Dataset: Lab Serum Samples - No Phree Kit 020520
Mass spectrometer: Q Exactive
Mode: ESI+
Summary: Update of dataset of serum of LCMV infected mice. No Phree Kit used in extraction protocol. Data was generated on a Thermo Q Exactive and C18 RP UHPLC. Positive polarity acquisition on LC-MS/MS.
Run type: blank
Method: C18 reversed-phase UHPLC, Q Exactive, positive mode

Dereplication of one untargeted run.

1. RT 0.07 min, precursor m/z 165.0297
strong (>30%): 94.029 [C5H4NO+ (C2HNO2 lost)] 137.035 [C6H5N2O2+ (CO lost)] 142.967 165.030 [precursor]
medium (5-30%): 81.070 93.045 [C5H5N2+ (C2O3 lost)] 116.967 138.019 [C6H4NO3+ (HCN lost)] 139.982 141.979
Assignment: Ion C7H5N2O3+, likely [M+H]+ of C7H4N2O3; structure open. (p = 0.95)

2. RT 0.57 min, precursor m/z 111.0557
strong (>30%): 68.050 [C4H6N+ (HNCO lost)] 94.029 [C5H4NO+ (NH3 lost)] 111.056 [precursor]
medium (5-30%): 55.055 [C4H7+ (CN2O lost)] 69.071 70.943 83.050 83.061 [C4H7N2+ (CO lost)] 88.953
Assignment: Ion C5H7N2O+, likely [M+H]+ of C5H6N2O; structure open. (p = 0.86).
Ranked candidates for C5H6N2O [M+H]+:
  1H-Pyrrole-2-carboxamide, NC(=O)c1ccc[nH]1 0.08
  1,3-dihydro-1,3-diazepin-2-one, O=C1NC=CC=CN1 0.08
  2,4-diazabicyclo[3.2.0]hept-6-en-3-one, O=C1NC2C=CC2N1 0.03
  not listed 0.81

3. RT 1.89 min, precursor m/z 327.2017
strong (>30%): 89.060 [C4H9O2+ (piece *CCOCCO)] 133.086 [C6H13O3+ (piece *CCOCCOCCO)]
medium (5-30%): 177.113 [C8H17O4+ (piece *CCOCCOCCOCCO)]
weak (<5%): 283.176 [C12H27O7+ (C2H4O lost)] 327.205 [precursor]
Assignment: C14H30O8, seen as [M+H]+; assigned to heptaethylene glycol, OCCOCCOCCOCCOCCOCCOCCO. (p = 0.97).
Ranked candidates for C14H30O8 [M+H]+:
  heptaethylene glycol, OCCOCCOCCOCCOCCOCCOCCO 0.97
  not listed 0.03

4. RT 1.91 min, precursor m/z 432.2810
strong (>30%): 89.060 [C4H9O2+] 133.086 [C6H13O3+]
medium (5-30%): 70.066 72.060 87.045 [C4H7O2+] 177.113 [C8H17O4+] 327.201 415.255 [C18H39O10+ (NH3 lost)]
Assignment: Nonaethylene glycol, OCCOCCOCCOCCOCCOCCOCCOCCOCCO or a close isomer (C18H38O10, [M+NH4]+). Class: Organooxygen compounds. (p = 0.94).
Ranked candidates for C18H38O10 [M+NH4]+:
  Nonaethylene glycol, OCCOCCOCCOCCOCCOCCOCCOCCOCCO 0.44
  not listed 0.56

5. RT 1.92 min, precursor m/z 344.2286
strong (>30%): 89.060 [C4H9O2+ (piece *CCOCCO)] 133.086 [C6H13O3+ (piece *CCOCCOCCO)] 327.202 [C14H31O8+ (NH3 lost)]
medium (5-30%): 177.113 [C8H17O4+ (piece *CCOCCOCCOCCO)]
Assignment: C14H30O8, seen as [M+NH4]+; assigned to heptaethylene glycol, OCCOCCOCCOCCOCCOCCOCCO. Class: Organooxygen compounds. (p = 0.96).
Ranked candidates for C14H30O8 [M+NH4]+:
  heptaethylene glycol, OCCOCCOCCOCCOCCOCCOCCO 0.96
  not listed 0.04

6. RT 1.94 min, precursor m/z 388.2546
strong (>30%): 89.060 [C4H9O2+] 133.086 [C6H13O3+]
medium (5-30%): 177.112 [C8H17O4+] 328.103 371.228 [C16H35O9+ (NH3 lost)]
weak (<5%): 87.045 [C4H7O2+]
Assignment: Octaethylene glycol, OCCOCCOCCOCCOCCOCCOCCOCCO or a close isomer (C16H34O9, [M+NH4]+). (p = 0.91).
Ranked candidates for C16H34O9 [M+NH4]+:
  Octaethylene glycol, OCCOCCOCCOCCOCCOCCOCCOCCO 0.44
  not listed 0.56

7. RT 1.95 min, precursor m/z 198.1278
strong (>30%): 91.055 [C7H7+]
medium (5-30%): 70.066 [C4H8N+] 181.101 [C14H13+ (NH3 lost)] 198.129 [precursor]
weak (<5%): 72.082 [C4H10N+]
Assignment: The ion is C14H16N+. (p = 1.00)

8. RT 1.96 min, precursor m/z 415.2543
strong (>30%): 89.060 [C4H9O2+ (piece *CCOCCO)] 133.086 [C6H13O3+ (piece *CCOCCOCCO)]
medium (5-30%): 70.066 86.098 87.045 [C4H7O2+] 177.113 [C8H17O4+ (piece *CCOCCOCCOCCO)]
weak (<5%): 73.029 [C3H5O2+] 110.072 249.165
Assignment: C18H38O10, seen as [M+H]+; assigned to Nonaethylene glycol, OCCOCCOCCOCCOCCOCCOCCOCCOCCO. (p = 0.90).
Ranked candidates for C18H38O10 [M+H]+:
  Nonaethylene glycol, OCCOCCOCCOCCOCCOCCOCCOCCOCCO 0.90
  not listed 0.10

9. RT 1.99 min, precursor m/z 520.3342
strong (>30%): 89.060 [C4H9O2+] 133.086 [C6H13O3+]
medium (5-30%): 70.066 86.097 87.045 [C4H7O2+] 177.113 [C8H17O4+]
weak (<5%): 90.063 222.917 316.714 332.366
Assignment: The ion is C22H50NO12+. (p = 0.98)

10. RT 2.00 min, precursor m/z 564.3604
strong (>30%): 89.060 [C4H9O2+ (piece *CCOCCO)] 133.086 [C6H13O3+ (piece *CCOCCOCCO)]
medium (5-30%): 70.066 84.082 86.097 87.045 [C4H7O2+] 177.113 [C8H17O4+ (piece *CCOCCOCCOCCO)] 250.817 251.068 273.134 [C13H21O6+]
Assignment: C24H50O13, seen as [M+NH4]+; assigned to dodecaethylene glycol, OCCOCCOCCOCCOCCOCCOCCOCCOCCOCCOCCOCCO. (p = 0.94).
Ranked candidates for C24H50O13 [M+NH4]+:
  dodecaethylene glycol, OCCOCCOCCOCCOCCOCCOCCOCCOCCOCCOCCOCCO 0.94
  not listed 0.06

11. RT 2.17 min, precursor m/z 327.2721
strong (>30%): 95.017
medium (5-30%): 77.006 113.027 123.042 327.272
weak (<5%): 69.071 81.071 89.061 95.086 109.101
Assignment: No annotation.

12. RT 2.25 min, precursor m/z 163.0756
strong (>30%): 105.034 [C7H5O+ (C3H6O lost)] 113.964 163.076 [precursor]
medium (5-30%): 72.938 106.038 117.070 [C9H9+ (CH2O2 lost)] 131.975 135.081 [C9H11O+ (CO lost)] 145.065 [C10H9O+ (H2O lost)]
Assignment: The ion is C10H11O2+. (p = 0.92).
Ranked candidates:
  Benzoylacetone, CC(=O)CC(=O)c1ccccc1 as [M+H]+ 0.30
  Allyl benzoate, C=CCOC(=O)c1ccccc1 as [M+H]+ 0.06
  2-hydroxypropyl benzoate, CC(O)COC(=O)c1ccccc1 as [M+H-H2O]+ 0.05
  3-hydroxypropyl benzoate, O=C(OCCCO)c1ccccc1 as [M+H-H2O]+ 0.03
  not listed 0.56

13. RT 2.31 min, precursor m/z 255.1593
strong (>30%): 195.138 [C12H19O2+ (C2H4O2 lost)]
medium (5-30%): 57.071 [C4H9+] 95.086 [C7H11+] 109.102 [C8H13+] 139.075 [C8H11O2+] 149.133 [C11H17+] 151.148 [C11H19+] 167.143 [C11H19O+ (C3H4O3 lost)] 196.142 255.159 [precursor]
Assignment: The ion is C14H23O4+. (p = 0.99)

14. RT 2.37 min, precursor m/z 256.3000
strong (>30%): 256.300 [precursor]
medium (5-30%): 57.071 [C4H9+] 71.086 [C5H11+] 144.175 [C9H22N+]
weak (<5%): 69.071 [C5H9+] 81.071 83.011 95.017 107.086 109.102
Assignment: The ion is C17H38N+. Class: Organonitrogen compounds. (p = 1.00)

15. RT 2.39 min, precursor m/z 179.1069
strong (>30%): 57.034 [C3H5O+] 137.096 [C9H13O+ (C2H2O lost)] 179.107 [precursor]
medium (5-30%): 95.086 [C7H11+ (C4H4O2 lost)] 119.050 [C8H7O+ (C3H8O lost)] 121.102 [C9H13+ (C2H2O2 lost)] 133.102 [C10H13+ (CH2O2 lost)] 151.076 [C9H11O2+ (C2H4 lost)] 155.976 161.097 [C11H13O+ (H2O lost)]
Assignment: Ion C11H15O2+, likely [M+H]+ of C11H14O2; structure open. (p = 0.98).
Ranked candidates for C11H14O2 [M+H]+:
  1-phenylethyl propionate, CCC(=O)OC(C)c1ccccc1 0.25
  not listed 0.75

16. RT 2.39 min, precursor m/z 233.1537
strong (>30%): 133.102 [C10H13+] 173.133 [C13H17+ (C2H4O2 lost)]
medium (5-30%): 85.066 [C5H9O+] 134.105 157.102 [C12H13+ (C3H8O2 lost)] 174.137 175.112 [C12H15O+ (C3H6O lost)] 187.148 [C14H19+ (CH2O2 lost)] 215.144 [C15H19O+ (H2O lost)] 233.154 [precursor]
Assignment: The ion is C15H21O2+. (p = 0.99).
Ranked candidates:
  1-(2,4,6-trimethylphenyl)hexane-2,5-dione, CC(=O)CCC(=O)Cc1c(C)cc(C)cc1C as [M+H]+ 0.41
  5-hydroxy-3-methyl-5-(2,4,6-trimethylphenyl)pentanoic acid, Cc1cc(C)c(C(O)CC(C)CC(=O)O)c(C)c1 as [M+H-H2O]+ 0.04
  not listed 0.55

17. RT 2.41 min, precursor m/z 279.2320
strong (>30%): 81.071 [C6H9+] 95.050 [C6H7O+] 95.086 [C7H11+] 109.102 [C8H13+] 149.023 279.233 [precursor]
medium (5-30%): 67.055 [C5H7+] 93.070 [C7H9+] 121.102 [C9H13+] 221.191 [C15H25O+ (C3H6O lost)]
Assignment: The ion is C18H31O2+. (p = 0.99)

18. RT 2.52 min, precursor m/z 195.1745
strong (>30%): 139.112 [C9H15O+ (C4H8 lost)] 195.175 [precursor]
medium (5-30%): 57.071 [C4H9+] 58.066 95.050 [C6H7O+] 113.964 131.975 135.045 140.116 167.071
Assignment: Ion C13H23O+, likely [M+H]+ of C13H22O; structure open. (p = 0.95)

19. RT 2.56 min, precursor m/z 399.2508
strong (>30%): 57.071 [C4H9+] 69.071 [C5H9+] 83.086 [C6H11+] 101.097 [C6H13O+] 111.117 [C8H15+] 199.073 [C6H16O5P+] 299.162 [C12H28O6P+]
medium (5-30%): 55.055 [C4H7+] 71.086 [C5H11+] 184.073 [C9H12O4+•]
Assignment: Tri(butoxyethyl)phosphate, CCCCOCCOP(=O)(OCCOCCCC)OCCOCCCC or a close isomer (C18H39O7P, [M+H]+). (p = 0.91).
Ranked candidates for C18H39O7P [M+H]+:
  Tri(butoxyethyl)phosphate, CCCCOCCOP(=O)(OCCOCCCC)OCCOCCCC 0.46
  not listed 0.54

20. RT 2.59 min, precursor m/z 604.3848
strong (>30%): 87.045 [C4H7O2+] 177.128 [C12H17O+] 207.102 [C12H15O3+] 263.164 [C16H23O3+]
medium (5-30%): 121.065 [C8H9O+] 163.076 [C10H11O2+] 178.131 219.138 [C14H19O2+]
weak (<5%): 264.168
Assignment: Cc1cc(CCC(=O)OCCOCCOCCOC(=O)CCc2cc(C)c(O)c(C(C)(C)C)c2)cc(C(C)(C)C)c1O or a close isomer (C34H50O8, [M+NH4]+). (p = 0.94).
Ranked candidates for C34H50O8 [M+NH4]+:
  Cc1cc(CCC(=O)OCCOCCOCCOC(=O)CCc2cc(C)c(O)c(C(C)(C)C)c2)cc(C(C)(C)C)c1O 0.43
  not listed 0.57

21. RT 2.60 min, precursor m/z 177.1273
strong (>30%): 161.096 [C11H13O+ (CH4 lost)] 177.127 [precursor]
medium (5-30%): 119.049 [C8H7O+ (C4H10 lost)] 119.086 [C9H11+ (C3H6O lost)] 121.101 [C9H13+ (C3H4O lost)] 135.117 [C10H15+ (C2H2O lost)] 149.023 159.117 [C12H15+ (H2O lost)]
weak (<5%): 88.022 155.045
Assignment: The ion is C12H17O+. (p = 0.99)

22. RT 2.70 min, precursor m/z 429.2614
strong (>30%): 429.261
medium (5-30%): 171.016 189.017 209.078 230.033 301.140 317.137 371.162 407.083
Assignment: No confident match or formula.

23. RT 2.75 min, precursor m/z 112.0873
strong (>30%): 112.088 [precursor]
medium (5-30%): 68.050 [C4H6N+ (CH4N2 lost)] 70.066 [C4H8N+ (CH2N2 lost)] 71.061 [C3H7N2+ (C2H3N lost)] 83.061 [C4H7N2+ (CH3N lost)] 85.077 [C4H9N2+ (HCN lost)] 95.061 [C5H7N2+ (NH3 lost)]
weak (<5%): 54.035 [C3H4N+ (C2H6N2 lost)] 70.053 96.081
Assignment: The ion is C5H10N3+. (p = 1.00)

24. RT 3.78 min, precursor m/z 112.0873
strong (>30%): 112.087 [precursor]
medium (5-30%): 70.066 [C4H8N+ (CH2N2 lost)] 71.061 [C3H7N2+ (C2H3N lost)] 85.077 [C4H9N2+ (HCN lost)] 95.061 [C5H7N2+ (NH3 lost)]
weak (<5%): 54.035 [C3H4N+ (C2H6N2 lost)] 68.050 [C4H6N+ (CH4N2 lost)] 83.061 [C4H7N2+ (CH3N lost)] 94.066 96.081
Assignment: The ion is C5H10N3+. (p = 1.00)

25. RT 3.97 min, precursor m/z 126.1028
strong (>30%): 126.103 [precursor]
medium (5-30%): 58.066 [C3H8N+ (C3H4N2 lost)] 59.061 [C2H7N2+ (C4H5N lost)] 68.050 [C4H6N+ (C2H6N2 lost)] 82.066 [C5H8N+ (CH4N2 lost)] 83.061 [C4H7N2+ (C2H5N lost)] 84.081 [C5H10N+ (CH2N2 lost)] 85.077 [C4H9N2+ (C2H3N lost)] 86.085 109.077 [C6H9N2+ (NH3 lost)]
Assignment: The ion is C6H12N3+. (p = 1.00)

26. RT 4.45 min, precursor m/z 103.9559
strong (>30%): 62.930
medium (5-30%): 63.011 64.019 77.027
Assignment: No annotation.

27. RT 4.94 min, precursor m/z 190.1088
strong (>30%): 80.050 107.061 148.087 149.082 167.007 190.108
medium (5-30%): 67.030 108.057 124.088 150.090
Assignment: Not annotated.

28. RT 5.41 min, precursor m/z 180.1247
strong (>30%): 116.972 137.082 [C6H9N4+ (C2H5N lost)]
medium (5-30%): 95.061 [C5H7N2+ (C3H7N3 lost)] 112.087 [C5H10N3+ (C3H4N2 lost)] 122.072 [C6H8N3+ (C2H6N2 lost)] 138.086 138.103 [C7H12N3+ (CH2N2 lost)] 139.098 [C6H11N4+ (C2H3N lost)] 139.988 180.124 [precursor]
Assignment: The ion is C8H14N5+. (p = 0.93)

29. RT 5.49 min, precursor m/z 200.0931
strong (>30%): 66.035 [C4H4N+] 118.040 [C6H4N3+ (C4H6N2 lost)] 136.051 159.067 [C8H7N4+ (C2H3N lost)] 160.075 [C8H8N4+•] 200.093 [precursor]
medium (5-30%): 90.977 132.056 [C7H6N3+ (C3H4N2 lost)] 133.064 [C7H7N3+•] 173.083 [C9H9N4+ (HCN lost)]
Assignment: The ion is C10H10N5+. (p = 0.95)

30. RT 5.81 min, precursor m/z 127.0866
strong (>30%): 59.061 [C2H7N2+ (C4H4O lost)] 85.040 [C3H5N2O+ (C3H6 lost)] 86.061 [C4H8NO+ (C2H3N lost)] 109.077 [C6H9N2+ (H2O lost)] 111.092 127.088 [precursor]
medium (5-30%): 70.066 [C4H8N+ (C2H3NO lost)] 81.045 [C4H5N2+ (C2H6O lost)] 85.052 85.077 [C4H9N2+ (C2H2O lost)]
Assignment: The ion is C6H11N2O+. (p = 0.98)

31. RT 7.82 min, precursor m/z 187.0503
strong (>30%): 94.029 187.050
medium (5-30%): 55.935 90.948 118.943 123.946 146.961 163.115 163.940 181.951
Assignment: No confident match or formula.

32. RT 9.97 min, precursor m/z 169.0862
strong (>30%): 81.070 [C6H9+ (C3H4O3 lost)] 109.065 [C7H9O+ (C2H4O2 lost)] 111.045 [C6H7O2+ (C3H6O lost)] 123.081 [C8H11O+ (CH2O2 lost)]
medium (5-30%): 70.066 84.045 127.076 [C7H11O2+ (C2H2O lost)] 141.066 151.076 [C9H11O2+ (H2O lost)] 169.086 [precursor]
Assignment: Best formula C9H12O3 as [M+H]+; not identified further.

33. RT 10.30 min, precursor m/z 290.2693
strong (>30%): 242.248 [C15H32NO+ (CH4O2 lost)] 290.269 [precursor]
medium (5-30%): 58.066 [C3H8N+] 74.061 [C3H8NO+] 88.076 [C4H10NO+] 122.082 [C4H12NO3+]
weak (<5%): 56.050 [C3H6N+] 57.071 [C4H9+] 118.086 [C5H12NO2+] 243.252
Assignment: The ion is C16H36NO3+. (p = 0.99)

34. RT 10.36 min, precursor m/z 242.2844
strong (>30%): 242.284 [precursor]
medium (5-30%): 55.023 57.071 [C4H9+] 70.975 71.086 [C5H11+] 193.095
weak (<5%): 56.899
Assignment: The ion is C16H36N+. (p = 1.00)

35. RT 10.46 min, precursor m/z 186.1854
strong (>30%): 116.108 [C6H14NO+ (C5H10 lost)] 186.186 [precursor]
medium (5-30%): 71.086 [C5H11+] 94.029 163.115
weak (<5%): 61.011 79.022 83.086 [C6H11+] 93.037 117.960
Assignment: Ion C11H24NO+, likely [M+H]+ of C11H23NO; structure open. (p = 0.98).
Ranked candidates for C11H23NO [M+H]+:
  CCC(C)CNC(=O)C(C)C(C)C (in silico) 0.14
  3-methyl-N-(2-methylbutyl)pentanamide, CCC(C)CNC(=O)CC(C)CC 0.04
  not listed 0.82

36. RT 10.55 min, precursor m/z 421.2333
strong (>30%): 146.982 [C2H5NaO4P+] 321.144 421.233 [precursor]
medium (5-30%): 203.045 [C6H13NaO4P+] 221.055 [C6H15NaO5P+] 341.267 [C18H38NaO4+ (HPO3 lost)]
weak (<5%): 141.089 [C6H14NaO2+] 322.148
Assignment: Ion C18H39NaO7P+, likely [M+Na]+ of C18H39O7P; structure open. (p = 1.00).
Ranked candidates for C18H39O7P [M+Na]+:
  Tri(butoxyethyl)phosphate, CCCCOCCOP(=O)(OCCOCCCC)OCCOCCCC 0.13
  not listed 0.87

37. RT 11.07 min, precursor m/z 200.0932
strong (>30%): 66.035 [C4H4N+] 118.040 [C6H4N3+ (C4H6N2 lost)] 136.050 159.067 [C8H7N4+ (C2H3N lost)] 160.075 [C8H8N4+•] 200.093 [precursor]
medium (5-30%): 109.040 133.064 [C7H7N3+•] 160.087 [C9H10N3+ (CN2 lost)] 173.082 [C9H9N4+ (HCN lost)]
Assignment: The ion is C10H10N5+. (p = 0.93)

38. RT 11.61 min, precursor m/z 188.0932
strong (>30%): 107.061 [C6H7N2+ (C3H3N3 lost)] 147.067 [C7H7N4+ (C2H3N lost)] 147.079 [C8H9N3+•] 148.087 [C8H10N3+ (CN2 lost)] 161.082 [C8H9N4+ (HCN lost)] 165.009 188.093 [precursor]
medium (5-30%): 65.027 [C4H3N+•] 106.053 [C6H6N2+•] 165.077
Assignment: The ion is C9H10N5+. (p = 0.98)

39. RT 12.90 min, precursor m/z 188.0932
strong (>30%): 107.061 [C6H7N2+ (C3H3N3 lost)] 147.067 [C7H7N4+ (C2H3N lost)] 147.079 [C8H9N3+•] 148.087 [C8H10N3+ (CN2 lost)] 161.083 [C8H9N4+ (HCN lost)] 165.009 165.078 188.093 [precursor]
medium (5-30%): 106.053 [C6H6N2+•] 146.998
Assignment: The ion is C9H10N5+. (p = 0.98)

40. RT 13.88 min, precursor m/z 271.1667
strong (>30%): 124.087 [C6H10N3+] 271.167 [precursor]
medium (5-30%): 123.042 148.087 [C8H10N3+] 189.114 [C10H13N4+ (C4H6N2 lost)] 230.141 [C12H16N5+ (C2H3N lost)] 254.142 [C14H16N5+ (NH3 lost)]
weak (<5%): 90.977 151.038 172.087 [C10H10N3+ (C4H9N3 lost)]
Assignment: Tentative composition C14H19N6+. (p = 0.58)
